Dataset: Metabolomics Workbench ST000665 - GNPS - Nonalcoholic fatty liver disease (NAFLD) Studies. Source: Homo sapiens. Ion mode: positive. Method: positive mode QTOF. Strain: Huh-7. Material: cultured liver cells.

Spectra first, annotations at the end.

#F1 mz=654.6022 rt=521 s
313.2730 [48] C19H37O3+
327.2888 [94] C20H39O3+
339.2890 [357] C21H39O3+
341.3031 [70]
353.3054 [70] C22H41O3+
355.3203 [381] C22H43O3+
367.3202 [85] C23H43O3+
381.3353 [46] C24H45O3+
619.5635 [1000] C40H75O4+ loss of H2O + NH3
637.5732 [84]
654.6033 [379] C40H80NO5+ (precursor)
#F2 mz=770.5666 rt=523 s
184.0736 [34]
341.3027 [57]
407.3620 [16]
425.3778 [15]
495.4426 [29] C31H59O4+
587.4916 [18]
627.5312 [28]
629.5481 [701] C41H73O4+ loss of C2H8NO4P
685.5733 [19]
710.5437 [19]
735.6005 [18]
753.6157 [28]
770.5673 [1000] C43H81NO8P+ (precursor)
#F3 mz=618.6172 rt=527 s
236.2389 [6]
238.2533 [22] C16H32N+
250.2531 [272] C17H32N+
252.2688 [24] C17H34N+
264.2690 [180] C18H34N+
268.2638 [42] C17H34NO+
278.2856 [8]
282.2793 [31] C18H36NO+
354.3693 [6]
368.3864 [9]
550.6278 [14]
588.6069 [26] C40H78NO+ loss of CH2O
600.6065 [108] C41H78NO+ loss of H2O
618.6180 [1000] C41H80NO2+ (precursor)
#F4 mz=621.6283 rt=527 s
250.2540 [9] C17H32N+
251.2552 [7]
254.2858 [15] C17H36N+
255.2865 [10]
281.2983 [9]
282.2798 [19] C18H36NO+
299.3080 [5]
309.3259 [55] C20H41N2+
310.3108 [171] C20H40NO+
327.3373 [78] C20H43N2O+
337.3581 [71] C22H45N2+
338.3414 [172] C22H44NO+
355.3663 [81]
365.3915 [8] C24H49N2+
366.3752 [23] C24H48NO+
383.4043 [10]
603.6220 [46] C40H79N2O+ loss of H2O
612.8804 [10]
619.6456 [9]
621.6299 [1000] C40H81N2O2+ (precursor)
#F5 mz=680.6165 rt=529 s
311.2575 [30]
325.2751 [63] C20H37O3+
327.2919 [43] C20H39O3+
339.2898 [241] C21H39O3+
341.3056 [31]
353.3053 [51] C22H41O3+
355.3222 [26]
365.3050 [26]
367.3221 [59] C23H43O3+
379.3201 [27]
381.3374 [224] C24H45O3+
393.3383 [36]
395.3545 [76] C25H47O3+
407.3503 [26]
409.3661 [55] C26H49O3+
593.5984 [129]
607.3857 [49]
645.5814 [1000] C42H77O4+ loss of H2O + NH3
662.6483 [75]
663.4533 [117]
663.5888 [83]
680.6171 [526] C42H82NO5+ (precursor)
#F6 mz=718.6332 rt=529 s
299.2762 [22]
313.2753 [146] C19H37O3+
317.2854 [41] C22H37O+
337.2709 [23]
339.2891 [244] C21H39O3+
345.3139 [49] C24H41O+
367.3204 [176] C23H43O3+
371.3264 [34]
391.3209 [110] C25H43O3+
393.3327 [33]
395.3496 [21]
401.3468 [20]
417.3306 [22]
419.3515 [200] C27H47O3+
421.3653 [34]
445.3663 [108] C29H49O3+
447.3838 [24]
577.5203 [81] C37H69O4+ loss of C8H15NO
603.5275 [29]
683.5958 [796] C45H79O4+ loss of H2O + NH3
701.6038 [677]
718.6313 [1000] C45H84NO5+ (precursor)
#F7 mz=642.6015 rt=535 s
313.2741 [204] C19H37O3+
341.3057 [357] C21H41O3+
369.3366 [211] C23H45O3+
607.5651 [1000] C39H75O4+ loss of H2O + NH3
625.5727 [47]
642.6031 [183] C39H80NO5+ (precursor)
#F8 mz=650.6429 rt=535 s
252.2686 [73] C17H34N+
264.2686 [530] C18H34N+
282.2794 [127] C18H36NO+
292.3000 [90] C20H38N+
368.3884 [31]
602.6210 [53] C41H80NO+ loss of CH4O2
614.6218 [207] C42H80NO+ loss of 2 H2O
632.6307 [1000]
650.6421 [256] C42H84NO3+ (precursor)
#F9 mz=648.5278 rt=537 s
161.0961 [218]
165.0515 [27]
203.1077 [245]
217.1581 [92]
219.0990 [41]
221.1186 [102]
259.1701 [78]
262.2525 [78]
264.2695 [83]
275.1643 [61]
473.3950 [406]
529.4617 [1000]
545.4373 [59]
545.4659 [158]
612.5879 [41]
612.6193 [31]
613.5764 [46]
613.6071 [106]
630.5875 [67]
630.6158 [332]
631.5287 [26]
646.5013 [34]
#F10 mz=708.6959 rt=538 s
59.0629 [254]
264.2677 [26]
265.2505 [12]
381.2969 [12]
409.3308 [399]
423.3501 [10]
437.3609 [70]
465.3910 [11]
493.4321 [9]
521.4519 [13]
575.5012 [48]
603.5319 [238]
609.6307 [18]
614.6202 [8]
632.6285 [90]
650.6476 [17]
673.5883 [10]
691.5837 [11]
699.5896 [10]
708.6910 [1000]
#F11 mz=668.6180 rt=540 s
311.2575 [40]
313.2720 [32]
339.2891 [372] C21H39O3+
341.3036 [36]
367.3184 [30]
369.3358 [395] C23H45O3+
395.3491 [28]
397.3667 [58] C25H49O3+
633.5791 [1000] C41H77O4+ loss of H2O + NH3
651.5914 [66] C41H79O5+ loss of NH3
668.6168 [243] C41H82NO5+ (precursor)
#F12 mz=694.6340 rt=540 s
311.2585 [72] C19H35O3+
313.2741 [38]
339.2899 [430] C21H39O3+
341.3058 [25]
367.3189 [21]
395.3526 [454] C25H47O3+
421.3672 [39]
423.3835 [103] C27H51O3+
579.5336 [26]
659.5956 [1000] C43H79O4+ loss of H2O + NH3
677.6066 [102] C43H81O5+ loss of NH3
694.6325 [285] C43H84NO5+ (precursor)
#F13 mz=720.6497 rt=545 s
311.2593 [46] C19H35O3+
313.2720 [38]
337.2737 [39]
339.2892 [344] C21H39O3+
341.3062 [23]
395.3522 [34]
419.3499 [28]
421.3681 [386] C27H49O3+
423.3840 [64] C27H51O3+
447.3845 [44] C29H51O3+
449.3989 [88] C29H53O3+
603.5352 [63] C39H71O4+ loss of C6H15NO
685.6122 [1000] C45H81O4+ loss of H2O + NH3
703.6220 [169] C45H83O5+ loss of NH3
720.6491 [650] C45H86NO5+ (precursor)
#F14 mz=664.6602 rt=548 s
264.2680 [69] C18H34N+
266.2842 [34]
278.2845 [367] C19H36N+
292.2999 [63] C20H38N+
296.2950 [58] C19H38NO+
565.5648 [21]
616.6373 [29]
628.6362 [131] C43H82NO+ loss of 2 H2O
646.6478 [1000] C43H84NO2+ loss of H2O
664.6596 [234] C43H86NO3+ (precursor)
#F15 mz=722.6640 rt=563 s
311.2580 [64] C19H35O3+
339.2896 [378] C21H39O3+
423.3833 [429] C27H51O3+
451.4141 [108] C29H55O3+
687.6266 [1000] C45H83O4+ loss of H2O + NH3
705.6349 [102]
722.6635 [380] C45H88NO5+ (precursor)
#F16 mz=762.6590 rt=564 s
184.0732 [58]
283.2279 [10]
311.2582 [19] C19H35O3+
437.3614 [13]
463.3779 [106] C29H51O4+
465.3932 [98] C29H53O4+
489.3933 [14] C31H53O4+
491.4089 [320] C31H55O4+
493.4243 [104] C31H57O4+
508.5093 [12]
517.4237 [39] C33H57O4+
519.4398 [266] C33H59O4+
521.4565 [47] C33H61O4+
545.4560 [51] C35H61O4+
547.4692 [172]
549.4867 [11]
573.4886 [37] C37H65O4+ loss of C10H23NO2
575.5021 [126] C37H67O4+ loss of C10H21NO2
601.5177 [12]
680.6207 [15] C42H82NO5+ loss of C5H6O
745.6326 [29] C47H85O6+ loss of NH3
762.6559 [1000] C47H88NO6+ (precursor)
#F17 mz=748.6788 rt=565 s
184.0736 [51]
339.2894 [400] C21H39O3+
365.3074 [23]
423.3856 [33]
449.3979 [482] C29H53O3+
451.4147 [27]
713.6417 [1000] C47H85O4+ loss of H2O + NH3
731.6498 [165]
748.6776 [694] C47H90NO5+ (precursor)
#F18 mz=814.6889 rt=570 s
184.0731 [101]
197.0801 [33] C10H13O4+
198.0834 [15]
283.2300 [13] C20H29N+•
311.2571 [14] C19H35O3+
491.4081 [21] C31H55O4+
493.4200 [14]
515.4102 [17] C33H55O4+
517.4229 [80] C33H57O4+
519.4370 [56]
521.4603 [14]
543.4366 [71]
545.4531 [110]
547.4651 [31]
571.4686 [74]
573.4854 [52] C37H65O4+
575.4932 [14] C36H65NO4+•
599.5002 [18]
779.6287 [9]
779.6613 [10] C51H87O5+ loss of H2O + NH3
797.6478 [115]
814.6843 [1000] C51H92NO6+ (precursor)
#F19 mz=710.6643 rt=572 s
311.2574 [63] C19H35O3+
313.2717 [27]
325.2752 [93] C20H37O3+
339.2895 [198] C21H39O3+
411.3830 [260] C26H51O3+
425.3974 [135] C27H53O3+
437.3980 [28]
439.4146 [113] C28H55O3+
675.6266 [1000] C44H83O4+ loss of H2O + NH3
693.6290 [43]
710.6616 [318] C44H88NO5+ (precursor)
#F20 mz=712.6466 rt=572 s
155.1456 [9]
183.1747 [13]
211.2081 [13]
239.2358 [14]
411.3408 [58]
412.3841 [12]
413.3893 [11]
425.3961 [10]
426.4063 [15]
427.4075 [12]
439.3756 [448]
467.4065 [379]
495.4405 [292] C31H59O4+
523.4677 [236]
551.4999 [143]
579.5281 [39]
677.6256 [108]
712.6403 [1000] C43H86NO6+ (precursor)

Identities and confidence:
F1 (654.6022): Head-group and chain ions give diacylglycerol: DG 18:1_19:0, C40H76O5, [M+NH4]+. Double-bond positions are not determined.
F2 (770.5666): Level 3: PE 38:3 | C43H80NO8P | [M+H]+.
F3 (618.6172): Ion formula C41H80NO2+; adduct and structure open. Class: Sphingolipids.
F4 (621.6283): C40H81N2O2+; most likely C40H80N2O2 as [M+H]+. No structure assigned.
Possible structures for C40H80N2O2 [M+H]+ (probability): 21% CCCCCCCCCCCCCCCCCCCC(=O)NCCNC(=O)CCCCCCCCCCCCCCCCC (in silico) | 79% something else
F5 (680.6165): Head-group and chain ions give diacylglycerol: DG 18:1_21:1, C42H78O5, [M+NH4]+.
F6 (718.6332): [M+NH4]+ of DG 42:4, C45H80O5 (rule-based lipid annotation).
F7 (642.6015): Fragments are those of a diacylglycerol. Mass fits DG 36:0, C39H76O5, as [M+NH4]+.
F8 (650.6429): Level 3: Cer 18:1;O2/24:0 | C42H83NO3 | [M+H]+.
F9 (648.5278): No annotation.
F10 (708.6959): Unassigned.
F11 (668.6180): Level 3: DG 18:1_20:0 | C41H78O5 | [M+NH4]+.
F12 (694.6340): Fragments are those of a diacylglycerol. Mass fits DG 18:1_22:1, C43H80O5, as [M+NH4]+.
F13 (720.6497): [M+NH4]+ of DG 18:1_24:2, C45H82O5 (rule-based lipid annotation).
F14 (664.6602): Ion formula C43H86NO3+; adduct and structure open. Class: Sphingolipids.
F15 (722.6640): DG 18:1_24:1, C45H84O5, [M+NH4]+; diacylglycerol by its class-specific fragments.
F16 (762.6590): Level 3: TG 44:3 | C47H84O6 | [M+NH4]+.
F17 (748.6788): diacylglycerol; DG 18:1_26:2; C47H86O5; [M+NH4]+.
F18 (814.6889): [M+NH4]+ of TG 48:5, C51H88O6 (rule-based lipid annotation).
F19 (710.6643): Lipid: DG 41:1 (C44H84O5, [M+NH4]+).
F20 (712.6466): triacylglycerol; TG 40:0; C43H82O6; [M+NH4]+.
